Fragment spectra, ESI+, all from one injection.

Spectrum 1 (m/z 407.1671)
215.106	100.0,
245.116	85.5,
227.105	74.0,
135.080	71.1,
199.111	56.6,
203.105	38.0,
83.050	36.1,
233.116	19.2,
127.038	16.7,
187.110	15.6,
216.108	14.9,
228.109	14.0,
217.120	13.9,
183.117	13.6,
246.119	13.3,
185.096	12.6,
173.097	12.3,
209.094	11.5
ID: Ion formula C21H27O8+; adduct and structure open. Likely class: Prenol lipids. RT = 3.4 min.
Chance of each structure: CC(C=CC1(O)C(C)=CC(=O)CC1(C)COC(=O)CC(C)(O)CC(=O)O)=CC(=O)O as [M+H-H2O]+, p=5%; CC(C=CC1(O)C(C)=CC(=O)CC1(C)COC(=O)CC(C)=CC(=O)O)=CC(=O)O as [M+H]+ (in silico), p=4%; CC(C=CC1(O)C(C)=CC(=O)CC1(C)CO)=CC(=O)OC(C)(CC(=O)O)CC(=O)O as [M+H-H2O]+, p=4%; something else, p=87%
Peak assignments: 83.050 = C5H7O+; 127.038 = C6H7O3+; 135.080 = C9H11O+; 173.097 = C12H13O+; 183.117 = C14H15+; 185.096 = C13H13O+; 187.110 = C13H15O+; 199.111 = C14H15O+; 203.105 = C13H15O2+; 209.094 = C15H13O+; 215.106 = C14H15O2+; 217.120 = C14H17O2+; 227.105 = C15H15O2+; 233.116 = C14H17O3+; 245.116 = C15H17O3+

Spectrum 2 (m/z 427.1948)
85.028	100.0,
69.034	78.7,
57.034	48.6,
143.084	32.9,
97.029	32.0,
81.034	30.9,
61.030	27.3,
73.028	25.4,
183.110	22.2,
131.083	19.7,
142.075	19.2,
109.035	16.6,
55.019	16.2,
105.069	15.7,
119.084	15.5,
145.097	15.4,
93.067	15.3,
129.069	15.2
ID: C21H31O9+; most likely C21H30O9 as [M+H]+. No structure assigned. RT = 4.9 min.
Peak assignments: 57.034 = C3H5O+; 69.034 = C4H5O+; 73.028 = C3H5O2+; 81.034 = C5H5O+; 85.028 = C4H5O2+; 97.029 = C5H5O2+; 105.069 = C8H9+; 119.084 = C9H11+; 129.069 = C10H9+; 143.084 = C11H11+

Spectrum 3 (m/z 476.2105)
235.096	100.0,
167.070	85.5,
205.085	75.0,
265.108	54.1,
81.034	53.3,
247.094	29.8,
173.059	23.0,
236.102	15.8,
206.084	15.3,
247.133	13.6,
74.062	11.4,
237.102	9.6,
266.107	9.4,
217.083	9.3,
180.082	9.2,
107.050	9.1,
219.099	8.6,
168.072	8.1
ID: C21H34NO11+; most likely C21H30O11 as [M+NH4]+. No structure assigned. RT = 5.7 min.
Peak assignments: 81.034 = C5H5O+; 167.070 = C9H11O3+; 173.059 = C11H9O2+; 205.085 = C12H13O3+; 219.099 = C13H15O3+; 235.096 = C13H15O4+; 247.094 = C14H15O4+; 247.133 = C15H19O3+

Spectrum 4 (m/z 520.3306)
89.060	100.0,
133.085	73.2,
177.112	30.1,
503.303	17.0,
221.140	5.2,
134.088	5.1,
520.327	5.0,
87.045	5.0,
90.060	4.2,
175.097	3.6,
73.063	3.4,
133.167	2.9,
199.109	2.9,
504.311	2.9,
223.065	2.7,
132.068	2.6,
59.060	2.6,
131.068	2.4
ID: Tentative: undecaethylene glycol (C22H46O12, [M+NH4]+), OCCOCCOCCOCCOCCOCCOCCOCCOCCOCCOCCO, or a close isomer. (Organooxygen compounds). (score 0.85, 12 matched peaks). RT = 6.2 min.
Peak assignments: 87.045 = C4H7O2+; 89.060 = C4H9O2+; 133.085 = C6H13O3+; 175.097 = C8H15O4+; 177.112 = C8H17O4+; 503.303 = C22H47O12+; 520.327 = precursor

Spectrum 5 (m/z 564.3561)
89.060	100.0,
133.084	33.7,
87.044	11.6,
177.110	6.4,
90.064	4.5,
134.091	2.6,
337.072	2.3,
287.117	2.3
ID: [M+NH4]+ of C24H50O13. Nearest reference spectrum dodecaethylene glycol, OCCOCCOCCOCCOCCOCCOCCOCCOCCOCCOCCOCCO; the fit is partial, so an isomer is as likely. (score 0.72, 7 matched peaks). RT = 6.8 min.
Peak assignments: 87.044 = C4H7O2+; 89.060 = C4H9O2+; 133.084 = C6H13O3+; 177.110 = C8H17O4+

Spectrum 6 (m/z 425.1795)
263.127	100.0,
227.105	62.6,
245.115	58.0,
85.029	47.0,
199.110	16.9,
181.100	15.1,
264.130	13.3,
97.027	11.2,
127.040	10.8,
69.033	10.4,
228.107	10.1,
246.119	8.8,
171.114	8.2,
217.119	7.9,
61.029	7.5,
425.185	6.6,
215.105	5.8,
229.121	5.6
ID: C21H29O9+; most likely C21H28O9 as [M+H]+. No structure assigned. RT = 7.4 min.
Peak assignments: 61.029 = C2H5O2+; 69.033 = C4H5O+; 85.029 = C4H5O2+; 97.027 = C5H5O2+; 127.040 = C6H7O3+; 181.100 = C14H13+; 199.110 = C14H15O+; 215.105 = C14H15O2+; 227.105 = C15H15O2+; 229.121 = C15H17O2+; 245.115 = C15H17O3+; 263.127 = C15H19O4+

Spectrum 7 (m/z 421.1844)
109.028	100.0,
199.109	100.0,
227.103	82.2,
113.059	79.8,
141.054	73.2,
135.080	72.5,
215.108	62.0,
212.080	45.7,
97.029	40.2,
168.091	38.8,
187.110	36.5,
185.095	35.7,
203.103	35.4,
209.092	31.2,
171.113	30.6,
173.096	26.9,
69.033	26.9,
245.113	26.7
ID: C22H29O8+; most likely C22H28O8 as [M+H]+. No structure assigned. Likely class: Prenol lipids. RT = 8.0 min.
Peak assignments: 69.033 = C4H5O+; 97.029 = C5H5O2+; 109.028 = C6H5O2+; 113.059 = C6H9O2+; 135.080 = C9H11O+; 141.054 = C7H9O3+; 168.091 = C13H12+•; 173.096 = C12H13O+; 185.095 = C13H13O+; 187.110 = C13H15O+; 199.109 = C14H15O+; 212.080 = C14H12O2+•

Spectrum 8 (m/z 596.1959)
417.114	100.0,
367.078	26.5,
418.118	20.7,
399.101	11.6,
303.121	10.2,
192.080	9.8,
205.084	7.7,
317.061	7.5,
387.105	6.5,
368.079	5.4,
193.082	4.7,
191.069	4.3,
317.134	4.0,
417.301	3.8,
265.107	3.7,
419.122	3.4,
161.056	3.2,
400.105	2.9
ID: Ion formula C27H34NO14+; adduct and structure open. RT = 8.4 min.
Peak assignments: 191.069 = C11H11O3+; 192.080 = C14H10N+; 205.084 = C12H13O3+; 303.121 = C17H19O5+; 387.105 = C20H19O8+; 399.101 = C13H21NO13+•; 417.114 = C21H21O9+

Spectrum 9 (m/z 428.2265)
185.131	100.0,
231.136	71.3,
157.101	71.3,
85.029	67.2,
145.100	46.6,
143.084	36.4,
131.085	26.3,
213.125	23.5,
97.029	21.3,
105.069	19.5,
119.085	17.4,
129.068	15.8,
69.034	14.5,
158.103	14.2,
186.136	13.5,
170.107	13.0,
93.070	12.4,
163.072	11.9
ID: Ion formula C21H34NO8+; adduct and structure open. Likely class: Prenol lipids. RT = 12.0 min.
Peak assignments: 69.034 = C4H5O+; 85.029 = C4H5O2+; 93.070 = C7H9+; 97.029 = C5H5O2+; 105.069 = C8H9+; 119.085 = C9H11+; 131.085 = C10H11+; 143.084 = C11H11+; 145.100 = C11H13+; 157.101 = C12H13+; 170.107 = C13H14+•; 185.131 = C14H17+; 213.125 = C15H17O+; 231.136 = C15H19O2+

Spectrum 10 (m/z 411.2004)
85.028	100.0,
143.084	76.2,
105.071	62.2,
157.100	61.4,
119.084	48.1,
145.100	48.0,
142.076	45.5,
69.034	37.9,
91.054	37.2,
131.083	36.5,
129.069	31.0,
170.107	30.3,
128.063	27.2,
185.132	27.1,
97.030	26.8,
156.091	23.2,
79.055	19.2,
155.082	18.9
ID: C21H31O8+; most likely C21H30O8 as [M+H]+. No structure assigned. RT = 12.1 min.
Peak assignments: 69.034 = C4H5O+; 85.028 = C4H5O2+; 91.054 = C7H7+; 119.084 = C9H11+; 128.063 = C10H8+•; 129.069 = C10H9+; 142.076 = C11H10+•; 143.084 = C11H11+; 145.100 = C11H13+; 157.100 = C12H13+; 170.107 = C13H14+•; 185.132 = C14H17+

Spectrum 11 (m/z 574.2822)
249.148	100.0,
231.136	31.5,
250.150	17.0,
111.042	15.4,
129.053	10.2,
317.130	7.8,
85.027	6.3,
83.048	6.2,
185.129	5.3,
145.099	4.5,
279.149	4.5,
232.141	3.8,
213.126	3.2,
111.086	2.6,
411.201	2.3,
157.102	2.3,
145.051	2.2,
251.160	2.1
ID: C27H44NO12+; most likely C27H40O12 as [M+NH4]+. No structure assigned. RT = 12.5 min.
Peak assignments: 83.048 = C5H7O+; 85.027 = C4H5O2+; 129.053 = C6H9O3+; 231.136 = C15H19O2+; 249.148 = C15H21O3+

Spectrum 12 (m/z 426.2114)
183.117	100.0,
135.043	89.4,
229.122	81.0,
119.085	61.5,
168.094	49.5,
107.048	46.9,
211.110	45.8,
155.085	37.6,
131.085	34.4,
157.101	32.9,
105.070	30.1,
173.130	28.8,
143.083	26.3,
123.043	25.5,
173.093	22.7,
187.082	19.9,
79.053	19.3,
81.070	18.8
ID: C21H32NO8+; most likely C21H28O8 as [M+NH4]+. No structure assigned. Likely class: Prenol lipids. RT = 12.8 min.
Peak assignments: 79.053 = C6H7+; 81.070 = C6H9+; 105.070 = C8H9+; 107.048 = C7H7O+; 119.085 = C9H11+; 123.043 = C7H7O2+; 131.085 = C10H11+; 135.043 = C8H7O2+; 155.085 = C12H11+; 157.101 = C12H13+; 183.117 = C14H15+; 211.110 = C15H15O+; 229.122 = C15H17O2+

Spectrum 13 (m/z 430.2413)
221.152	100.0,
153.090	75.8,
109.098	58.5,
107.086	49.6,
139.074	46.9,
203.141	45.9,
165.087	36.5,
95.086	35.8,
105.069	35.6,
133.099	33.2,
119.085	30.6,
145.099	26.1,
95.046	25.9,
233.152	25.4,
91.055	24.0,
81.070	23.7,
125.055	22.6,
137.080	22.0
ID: C21H36NO8+; most likely C21H32O8 as [M+NH4]+. No structure assigned. RT = 12.9 min.
Peak assignments: 81.070 = C6H9+; 105.069 = C8H9+; 107.086 = C8H11+; 119.085 = C9H11+; 137.080 = C5H13O4+; 139.074 = C8H11O2+; 153.090 = C9H13O2+; 203.141 = C14H19O+; 221.152 = C14H21O2+; 233.152 = C15H21O2+

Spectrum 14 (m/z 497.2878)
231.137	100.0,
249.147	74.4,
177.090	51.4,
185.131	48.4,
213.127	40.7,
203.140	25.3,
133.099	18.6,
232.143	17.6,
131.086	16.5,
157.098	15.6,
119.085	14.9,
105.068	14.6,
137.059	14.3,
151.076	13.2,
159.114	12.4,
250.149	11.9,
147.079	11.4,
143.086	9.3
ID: Ion formula C30H41O6+; adduct and structure open. RT = 13.7 min.
Peak assignments: 119.085 = C9H11+; 131.086 = C10H11+; 133.099 = C10H13+; 137.059 = C8H9O2+; 143.086 = C11H11+; 147.079 = C10H11O+; 177.090 = C11H13O2+; 185.131 = C14H17+; 213.127 = C15H17O+; 231.137 = C15H19O2+; 249.147 = C15H21O3+

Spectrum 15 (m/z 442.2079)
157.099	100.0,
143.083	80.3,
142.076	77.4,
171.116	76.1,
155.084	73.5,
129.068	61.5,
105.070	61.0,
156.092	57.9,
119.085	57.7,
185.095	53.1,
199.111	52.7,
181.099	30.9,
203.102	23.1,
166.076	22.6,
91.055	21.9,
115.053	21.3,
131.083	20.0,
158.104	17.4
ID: C21H32NO9+; most likely C21H28O9 as [M+NH4]+. No structure assigned. RT = 13.9 min.
Peak assignments: 91.055 = C7H7+; 105.070 = C8H9+; 115.053 = C9H7+; 119.085 = C9H11+; 129.068 = C10H9+; 155.084 = C12H11+; 156.092 = C12H12+•; 157.099 = C12H13+; 166.076 = C13H10+•; 171.116 = C13H15+; 181.099 = C14H13+; 185.095 = C13H13O+; 199.111 = C14H15O+

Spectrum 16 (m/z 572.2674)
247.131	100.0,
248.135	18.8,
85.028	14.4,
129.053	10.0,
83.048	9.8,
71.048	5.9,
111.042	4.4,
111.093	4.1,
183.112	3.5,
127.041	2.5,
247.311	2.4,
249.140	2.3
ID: C27H42NO12+; most likely C27H38O12 as [M+NH4]+. No structure assigned. RT = 14.3 min.
Peak assignments: 71.048 = C4H7O+; 83.048 = C5H7O+; 85.028 = C4H5O2+; 129.053 = C6H9O3+; 247.131 = C15H19O3+

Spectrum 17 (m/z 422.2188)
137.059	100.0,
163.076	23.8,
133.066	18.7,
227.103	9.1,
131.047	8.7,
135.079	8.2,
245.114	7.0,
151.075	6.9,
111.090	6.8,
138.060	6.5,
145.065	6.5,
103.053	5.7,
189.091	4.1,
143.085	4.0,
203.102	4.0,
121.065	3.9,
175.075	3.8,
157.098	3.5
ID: C22H32NO7+; most likely C22H28O7 as [M+NH4]+. No structure assigned. Likely class: Dibenzylbutane lignans. RT = 15.4 min.
Chance of each structure for C22H28O7 [M+NH4]+: COc1cc(CC(CO)C(COC(C)=O)Cc2ccc(O)c(OC)c2)ccc1O (in silico), p=19%; something else, p=81%
Peak assignments: 103.053 = C8H7+; 135.079 = C9H11O+; 137.059 = C8H9O2+; 143.085 = C11H11+; 145.065 = C10H9O+; 151.075 = C9H11O2+; 163.076 = C10H11O2+; 189.091 = C12H13O2+

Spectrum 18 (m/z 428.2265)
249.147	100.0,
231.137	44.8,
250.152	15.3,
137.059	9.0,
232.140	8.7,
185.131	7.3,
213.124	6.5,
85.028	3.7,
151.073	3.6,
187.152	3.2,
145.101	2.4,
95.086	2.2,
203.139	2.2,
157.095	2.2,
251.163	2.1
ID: C21H34NO8+; most likely C21H30O8 as [M+NH4]+. No structure assigned. Likely class: Prenol lipids. RT = 16.1 min.
Peak assignments: 137.059 = C8H9O2+; 185.131 = C14H17+; 231.137 = C15H19O2+; 249.147 = C15H21O3+

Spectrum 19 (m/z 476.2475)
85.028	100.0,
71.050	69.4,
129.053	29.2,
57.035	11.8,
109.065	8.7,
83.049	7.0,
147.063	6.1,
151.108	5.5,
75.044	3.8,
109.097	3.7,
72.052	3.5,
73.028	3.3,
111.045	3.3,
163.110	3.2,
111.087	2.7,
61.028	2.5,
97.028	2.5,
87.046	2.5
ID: C22H38NO10+; most likely C22H34O10 as [M+NH4]+. No structure assigned. RT = 16.5 min.
Peak assignments: 71.050 = C4H7O+; 83.049 = C5H7O+; 85.028 = C4H5O2+; 109.065 = C7H9O+; 129.053 = C6H9O3+; 147.063 = C6H11O4+

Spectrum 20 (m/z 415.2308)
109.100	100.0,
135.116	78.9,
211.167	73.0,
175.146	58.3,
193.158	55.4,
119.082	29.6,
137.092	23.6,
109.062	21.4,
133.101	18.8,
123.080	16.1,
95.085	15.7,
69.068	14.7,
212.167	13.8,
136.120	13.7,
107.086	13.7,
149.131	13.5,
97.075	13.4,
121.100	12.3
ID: C21H35O8+; most likely C21H34O8 as [M+H]+. No structure assigned. RT = 16.9 min.
Peak assignments: 95.085 = C7H11+; 107.086 = C8H11+; 109.100 = C8H13+; 121.100 = C9H13+; 123.080 = C8H11O+; 133.101 = C10H13+; 135.116 = C10H15+; 149.131 = C11H17+; 175.146 = C13H19+; 193.158 = C13H21O+; 211.167 = C13H23O2+

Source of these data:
Species: Sarcandra hainanensis
Acquired on: 6520B Q-TOF LC/MS
Preparation in this study: Plant extract analysed by UPLC-MS/MS on an Agilent 6520B Q-TOF in positive mode, with separate acquisitions for precursor ranges 200-400, 400-600 and 600-1000.
Material: plant extract
Project: UPLC-MS/MS data of Sarcandra hainanensis extract
Accession: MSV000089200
